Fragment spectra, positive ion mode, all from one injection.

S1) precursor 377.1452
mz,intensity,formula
145.0713,7,C4H9N4O2+
172.0483,6,
172.0882,72,C12H12O+•
173.0734,5,
173.0939,10,
175.0841,5,
183.0881,8,
186.1017,4,C11H12N3+ (loss of C6H9NO6)
190.1024,7,
198.0702,12,C4H12N3O6+ (loss of C13H9N)
200.0839,24,C13H12O2+•
216.0762,49,C11H10N3O2+ (loss of C6H11NO4)
217.0928,5,
229.0895,7,
243.0891,100,C14H13NO3+•
244.0922,12,
259.0698,4,
377.1483,12,C17H21N4O6+ (precursor)
Assignment: C17H20N4O6, [M+H]+: Riboflavin or an isomer (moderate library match). Cc1cc2nc3c(O)nc(=O)nc-3n(CC(O)C(O)C(O)CO)c2cc1C. Elutes at 3.2 min.

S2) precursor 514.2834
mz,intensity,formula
126.0218,82,C2H8NO3S+
183.1164,12,C14H15+
204.1023,10,C12H14NO2+
208.0635,100,C7H14NO4S+
209.1345,15,C13H21S+
211.1491,35,C16H19+
212.1505,10,
227.1430,12,C16H19O+
251.1766,12,
252.1857,12,C19H24+•
253.1581,24,C18H21O+
254.1613,10,
261.1614,13,C20H21+
270.1946,12,
317.2247,10,C24H29+ (loss of C2H15NO7S)
335.2369,52,
336.2387,11,
460.2546,18,
Assignment: The ion is C26H44NO7S+. Class: Steroids and steroid derivatives. Elutes at 3.6 min.

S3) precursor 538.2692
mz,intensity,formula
319.2426,5,
337.2489,11,
462.2661,18,C25H31FN8+•
463.2669,8,
484.2355,64,C26H27FN9+ (loss of 3 H2O)
485.2358,22,C26H29N8O2+ (loss of H4FNO)
486.2354,14,
500.2137,12,
501.2136,5,
502.2469,32,C26H29FN9O+ (loss of 2 H2O)
503.2481,15,
504.2427,11,C25H30N9O3+ (loss of CH3F)
518.2222,8,
520.2550,44,C26H31FN9O2+ (loss of H2O)
521.2550,23,
522.2566,13,
536.2328,15,
538.2663,100,C26H33FN9O3+ (precursor)
Assignment: Formula C26H32FN9O3 ([M+H]+), rings plus double bonds: 15. No structure assigned. Elutes at 4.1 min.

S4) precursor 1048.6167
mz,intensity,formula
337.2543,16,
462.2690,100,
463.2711,28,
464.2652,13,
480.2777,66,
481.2833,25,
482.2755,7,
498.2861,65,
499.2896,24,
500.2890,9,
516.2949,49,
517.3019,13,
518.2983,7,
538.2797,7,
546.2410,15,
1031.5992,20,
1032.5867,18,C51H90N3O14S2+ (loss of CH4)
1033.5934,12,C51H91N3O14S2+•
Assignment: The ion is C52H94N3O14S2+. Another ion of the same compound would help confirm this. Elutes at 4.5 min.

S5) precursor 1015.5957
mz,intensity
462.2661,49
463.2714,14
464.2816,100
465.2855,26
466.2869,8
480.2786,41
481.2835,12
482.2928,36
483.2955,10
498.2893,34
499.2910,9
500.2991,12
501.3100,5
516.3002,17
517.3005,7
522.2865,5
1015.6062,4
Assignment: Not annotated. Elutes at 4.8 min.

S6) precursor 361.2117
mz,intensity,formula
86.0960,63,C5H12N+
87.1001,5,
96.0843,5,
103.0532,7,C8H7+
105.0688,82,C8H9+
106.0706,13,
116.0699,100,C5H10NO2+
117.0755,7,
119.0902,4,
120.0833,29,
121.0745,5,C7H9N2+
131.0865,7,
133.0651,8,C9H9O+
166.1202,6,
175.1123,5,C12H15O+ (loss of C8H14N2O3)
209.0945,5,
216.0303,5,
218.1523,10,C14H20NO+ (loss of C6H9NO3)
Assignment: Ion C20H29N2O4+, likely [M+H]+ of C20H28N2O4; structure open. Elutes at 4.9 min.

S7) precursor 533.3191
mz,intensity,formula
145.0977,24,
159.1177,35,
161.1328,16,C12H17+
185.1338,18,
199.1443,19,
201.1652,13,C12H25S+
223.1453,13,
227.1815,15,C14H27S+
253.1983,41,C16H29S+
337.2523,23,C24H33O+ (loss of C3H16O7S)
363.3099,26,
381.3157,96,C24H45OS+ (loss of C3H4O7)
382.3191,24,
399.3260,100,C24H47O2S+ (loss of C3H2O6)
400.3205,29,
417.3342,49,
462.2624,30,
479.2848,14,C27H43O5S+ (loss of 3 H2O)
Assignment: Ion formula probably C27H49O8S+. Class: Steroids and steroid derivatives. Elutes at 5.1 min.

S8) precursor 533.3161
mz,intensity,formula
145.1013,26,C11H13+
147.1160,16,C11H15+
199.1507,13,C12H23S+
201.1656,17,C12H25S+
213.1640,27,C16H21+
227.1797,15,C17H23+
253.1969,20,C16H29S+
291.2293,15,C19H31O2+
337.2517,16,
363.3039,21,
381.3129,70,
382.3221,21,
399.3268,100,C24H47O2S+ (loss of C3H2O6)
400.3349,37,
417.3347,29,
462.2712,20,
463.2750,13,
480.2900,13,C27H44O5S+•
Assignment: [M+H]+ of C27H48O8S; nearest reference CC(CCCC(C)(O)COS(=O)(=O)O)C1CCC2C3C(O)CC4CC(O)CCC4(C)C3CC(O)C12C, or a close isomer. Elutes at 5.1 min.

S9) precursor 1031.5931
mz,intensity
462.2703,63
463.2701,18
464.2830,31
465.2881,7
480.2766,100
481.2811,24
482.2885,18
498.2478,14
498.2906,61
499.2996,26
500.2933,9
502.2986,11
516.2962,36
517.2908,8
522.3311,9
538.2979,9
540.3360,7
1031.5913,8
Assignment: The ion is C52H91N2O14S2+. Class: Steroids and steroid derivatives. Elutes at 5.2 min.

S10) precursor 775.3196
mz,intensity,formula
299.1383,11,C17H19N2O3+
313.1542,100,C18H21N2O3+
314.1578,21,
475.1711,9,
Assignment: Ion C40H47N4O12+, likely [M+H]+ of C40H46N4O12; structure open. Class: Tetrapyrroles and derivatives. Elutes at 5.6 min.

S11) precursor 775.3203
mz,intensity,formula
299.1410,8,C22H19O+
300.1422,5,C14H22NO6+
313.1529,100,C18H21N2O3+
314.1558,20,
462.2693,5,
475.1730,11,
Assignment: Ion C40H47N4O12+, likely [M+H]+ of C40H46N4O12; structure open. Class: Tetrapyrroles and derivatives. Elutes at 5.6 min.

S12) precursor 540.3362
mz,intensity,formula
126.0220,26,C2H8NO3S+
135.1156,32,C10H15+
145.1027,27,
147.1172,41,C11H15+
159.1149,39,
161.1326,56,C12H17+
175.1485,45,C13H19+
187.1447,25,
189.1626,34,C14H21+
199.1474,30,C15H19+
201.1637,100,C15H21+
215.1801,60,C16H23+
351.3084,36,C23H43S+ (loss of C6H7NO6)
361.2907,24,
379.2993,85,
380.3077,31,
504.3193,58,
506.3269,31,
Assignment: The ion is C29H50NO6S+. Elutes at 5.7 min.

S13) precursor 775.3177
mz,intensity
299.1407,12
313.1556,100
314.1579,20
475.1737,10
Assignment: Ion C40H47N4O12+, likely [M+H]+ of C40H46N4O12; structure open. Class: Tetrapyrroles and derivatives. Elutes at 5.7 min.

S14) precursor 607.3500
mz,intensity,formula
97.0649,32,C6H9O+
147.1214,12,
157.1013,11,C12H13+
159.1183,24,
173.1348,10,
177.1281,31,C12H17O+
255.1735,10,C18H23O+
269.1926,29,
297.2247,25,
317.2459,10,C21H33O2+
367.2962,23,C26H39O+
377.2816,30,C27H37O+
395.2975,77,C20H43O7+
396.3002,19,
397.3102,13,C27H41O2+
413.3036,35,C27H41O3+ (loss of C6H10O7)
431.3175,100,C27H43O4+ (loss of C6H8O6)
432.3200,43,
Assignment: Ion C33H51O10+, likely [M+H]+ of C33H50O10; structure open. Class: Steroids and steroid derivatives. Elutes at 5.8 min.

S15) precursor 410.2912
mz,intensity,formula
79.0559,13,
91.0532,45,C7H7+
93.0695,31,C7H9+
105.0683,24,
107.0869,20,
109.1026,67,
119.0859,50,C9H11+
121.0996,29,C9H13+
122.0261,16,
133.1010,100,C10H13+
144.1045,55,
145.1011,19,C11H13+
147.1208,29,
163.1490,20,C12H19+
189.1639,89,C14H21+
190.1654,16,
207.1733,15,C14H23O+
410.2890,21,C23H40NO5+ (precursor)
Assignment: The ion is C23H40NO5+. Elutes at 5.9 min.

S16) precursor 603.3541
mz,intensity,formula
109.1009,4,C8H13+
135.1161,4,C10H15+
141.0187,6,C6H5O4+
151.0753,100,C9H11O2+
152.0794,9,
175.0754,16,C11H11O2+
177.0881,5,
191.1075,32,C12H15O2+
192.1111,9,
203.1075,6,C13H15O2+
203.1810,5,
205.1233,17,C13H17O2+
217.0842,9,C13H13O3+
219.1376,4,C14H19O2+
291.0866,5,C15H15O6+
327.1042,11,C15H19O8+
328.1138,4,
Assignment: The ion is C34H51O9+. Elutes at 6.0 min.

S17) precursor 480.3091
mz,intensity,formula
93.0719,5,
95.0859,14,C7H11+
109.1015,8,C8H13+
111.0800,7,C7H11O+
121.1026,9,
133.1052,7,
135.1161,22,C10H15+
137.1346,4,
149.1302,10,
159.1147,5,
213.1604,5,
255.2141,6,
265.2523,8,C18H33O+
308.2964,15,C20H38NO+ (loss of C3H9O6P)
309.2999,5,
313.2717,8,C19H37O3+ (loss of C4H10NO4P)
339.2906,100,C21H39O3+ (loss of C2H8NO4P)
340.3024,18,
Assignment: [M+H]+ of LPE 18:1, C23H46NO7P (rule-based lipid annotation). Double-bond position and branching are not determined. Elutes at 6.6 min.

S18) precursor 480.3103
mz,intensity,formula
93.0706,5,C7H9+
95.0831,14,
96.0857,6,
97.1007,6,C7H13+
107.0852,10,C8H11+
109.0998,4,C8H13+
121.0996,15,C9H13+
123.1160,7,C9H15+
135.1169,12,C10H15+
139.1124,5,C9H15O+
149.1320,6,C11H17+
208.0698,5,
247.2426,7,C18H31+
265.2483,9,
308.2970,14,
339.2896,100,C21H39O3+ (loss of C2H8NO4P)
340.2938,38,
341.2884,5,
Assignment: LPE 18:1, C23H46NO7P, [M+H]+; lysophosphatidylethanolamine by its class-specific fragments. The chain is known only by its carbons and double bonds. Elutes at 6.6 min.

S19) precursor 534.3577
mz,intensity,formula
86.1002,6,
100.1126,100,C6H14N+
101.1168,7,
104.1078,11,C5H14NO+
105.1124,5,
107.0879,7,
109.1040,6,
125.0011,5,
146.9848,14,C4H4O4P+
149.1328,5,C11H17+
177.1647,5,C13H21+
184.0738,100,
185.0757,13,
198.0901,17,C13H12NO+
337.2753,26,
338.2800,8,
339.2949,7,
363.2906,5,
Assignment: The ion is C27H53NO7P+. Class: Glycerophospholipids. Elutes at 6.7 min.

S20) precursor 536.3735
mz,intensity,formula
100.1124,100,C6H14N+
101.1130,7,
104.1070,7,C5H14NO+
118.1209,5,
125.0007,5,C2H6O4P+
184.0743,36,
198.0916,14,C13H12NO+
339.2919,38,C24H37N+•
340.2944,9,
Assignment: Level 3: LPC 19:1 | C27H54NO7P | [M+H]+. Double-bond position and branching are not determined. Elutes at 7.1 min.

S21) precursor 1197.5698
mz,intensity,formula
299.1415,5,
313.1570,100,
314.1635,20,C21H20N3+
575.5115,9,
597.2690,14,
598.2761,5,
599.2885,18,
600.2931,10,
Assignment: Ion C68H77N8O12+, likely [2M+H]+ of C34H38N4O6; structure open. Class: Tetrapyrroles and derivatives. Another ion of the same compound would help confirm this. Elutes at 7.2 min.

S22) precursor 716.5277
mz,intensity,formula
91.9099,7,
95.0859,6,C7H11+
109.0993,7,
123.1145,9,
137.1320,7,C10H17+
149.1334,8,
153.1249,6,
184.0719,15,C5H15NO4P+
239.2408,7,
263.2392,10,
306.2756,6,
308.0994,20,
337.2704,15,C21H37O3+
341.1788,8,
460.2724,6,
575.5049,100,C37H67O4+ (loss of C2H8NO4P)
576.5035,51,
577.5291,11,
Assignment: The ion is C39H75NO8P+. Class: Glycerophospholipids. Elutes at 7.4 min.

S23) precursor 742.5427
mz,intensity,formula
105.0650,6,
121.1030,13,
151.1516,6,
168.1470,5,
184.0727,92,C5H15NO4P+
193.1633,6,
197.0857,6,
247.2423,6,C18H31+
263.2395,13,
306.2880,9,
308.3032,6,
327.2225,6,
337.2732,6,C21H37O3+
339.2926,8,
601.5221,100,C39H69O4+ (loss of C2H8NO4P)
602.5286,50,C35H73NO4P+ (loss of C6H4O4)
603.5201,14,
690.4494,6,
Assignment: The ion is C41H77NO8P+. Class: Glycerophospholipids. Elutes at 7.6 min.

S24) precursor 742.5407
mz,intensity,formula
120.9635,6,
137.1294,7,
147.1123,12,
153.1207,6,
178.1684,5,
184.0742,100,
211.1012,6,
263.2379,9,C18H31O+
265.2494,9,
275.7435,7,
306.2774,6,C20H36NO+
337.2725,8,C21H37O3+
339.3029,6,C25H39+
599.5398,6,C40H71O3+ (loss of CH6NO5P)
601.5225,86,
602.5196,33,
603.5393,29,
604.5328,14,
Assignment: The ion is C41H77NO8P+. Class: Glycerophospholipids. Elutes at 8.1 min.

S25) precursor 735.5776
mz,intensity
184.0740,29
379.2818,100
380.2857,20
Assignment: The ion is C42H80NaO8+. Class: Glycerolipids. Elutes at 8.3 min.

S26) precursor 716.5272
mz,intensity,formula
184.0732,100,C5H15NO4P+
239.2352,7,C16H31O+
575.5063,33,C37H67O4+ (loss of C2H8NO4P)
576.5080,15,
577.5066,4,
Assignment: The ion is C39H75NO8P+. Class: Glycerophospholipids. Elutes at 8.4 min.

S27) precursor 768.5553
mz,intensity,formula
146.9812,6,
184.0753,100,C12H10NO+
185.0578,5,
185.0801,5,
198.0910,12,C13H12NO+
341.3095,5,
627.5467,13,C38H76O4P+ (loss of C5H3NO4)
628.5500,4,
629.5551,5,
Assignment: Ion C43H79NO8P+, likely [M+H]+ of C43H78NO8P; structure open. Class: Glycerophospholipids. Elutes at 9.1 min.

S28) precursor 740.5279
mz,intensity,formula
111.1157,4,C8H15+
184.0740,100,
203.1811,11,
239.2347,5,C16H31O+
311.2951,4,C20H39O2+
313.2762,15,C22H35N+•
599.5082,9,
600.5060,5,C35H71NO4P+ (loss of C6H4O4)
601.5197,7,C39H69O4+ (loss of C2H6NO4P)
Assignment: The ion is C41H75NO8P+. Elutes at 9.2 min.

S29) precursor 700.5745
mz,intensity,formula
83.0884,7,
96.0813,5,C6H10N+
149.0024,6,
153.0920,5,
155.0107,7,
184.0731,53,
185.0735,6,
252.2720,16,
264.2271,11,
264.2683,100,C18H34N+
265.2669,17,
282.2759,9,
283.2896,5,
491.5130,6,
520.5098,10,C34H66NO2+ (loss of C6H12O6)
682.5550,8,C40H76NO7+ (loss of H2O)
Assignment: Head-group and chain ions give hexosylceramide: HexCer 18:1;O2/16:0, C40H77NO8, [M+H]+. Double-bond positions are not determined. Elutes at 10.5 min.

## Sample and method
Organism or sample type: Mus musculus
Instrument: maXis
Material: gall bladder
Method: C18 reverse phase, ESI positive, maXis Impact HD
Extract: methanol-water (7:3)
Health: healthy
Background: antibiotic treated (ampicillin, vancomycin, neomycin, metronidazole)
Treatment: gavage of Taurocholic acid
Project: Antibiotic Mice All Tissue
